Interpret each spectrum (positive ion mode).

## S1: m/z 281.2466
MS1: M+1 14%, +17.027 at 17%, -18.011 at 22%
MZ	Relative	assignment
57.0709	549	C4H9+
69.0707	994	C5H9+
73.0402	494
81.0707	645	C6H9+
83.0862	995	C6H11+
95.0862	827	C7H11+
97.1017	999	C7H13+
109.1013	636	C8H13+
111.1176	509	C8H15+
123.1166	504	C9H15+
137.1329	570	C10H17+
165.1633	321
238.2540	482
245.2256	477
-> Composition C18H33O2+; not identified further. Eluted at 16.5 min. Collision energy 30.

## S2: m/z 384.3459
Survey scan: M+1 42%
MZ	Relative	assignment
57.0709	845	C4H9+
69.0708	543	C5H9+
71.0862	624	C5H11+
81.0706	545	C6H9+
83.0861	885	C6H11+
85.1015	499	C6H13+
95.0168	789
97.1015	999	C7H13+
109.1013	596	C8H13+
111.1175	438	C8H15+
123.1176	435	C9H15+
303.3041	485
321.3173	524	C22H41O+ (CH5NO2 lost)
338.3426	955	C22H44NO+ (CH2O2 lost)
-> Ion C23H46NO3+, likely [M+H]+ of C23H45NO3; structure open. Eluted at 16.5 min. Collision energy 30.
Possible structures for C23H45NO3 [M+H]+ (probability): 23-amino-23-oxotricosanoic acid, NC(=O)CCCCCCCCCCCCCCCCCCCCCC(=O)O (13%) | none of these (87%)

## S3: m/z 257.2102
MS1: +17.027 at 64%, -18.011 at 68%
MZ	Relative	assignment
57.0708	417	C4H9+
58.0660	341
69.0707	999	C5H9+
81.0707	681	C6H9+
83.0861	936	C6H11+
95.0861	858	C7H11+
97.1017	793	C7H13+
109.1013	722	C8H13+
121.1020	331	C9H13+
123.1168	452	C9H15+
133.1008	320	C10H13+
203.1802	325	C15H23+ (3 H2O lost)
226.1787	384
230.2472	806
-> Composition C15H29O3+; not identified further. Eluted at 16.5 min. Collision energy 30.

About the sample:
Species: Homo sapiens
Acquired on: Agilent 6545 QTOF
Sample metadata: strain: MDA-MB-231; extract: 80% methanol; genotype: KDM2B knockdown (shKDM2B); material: breast cancer cells; chromatography: Reversed phase; Agilent InfityLab Poroshell 120 SB-C18 (100 x 2.1mm, 2.7um)
Study: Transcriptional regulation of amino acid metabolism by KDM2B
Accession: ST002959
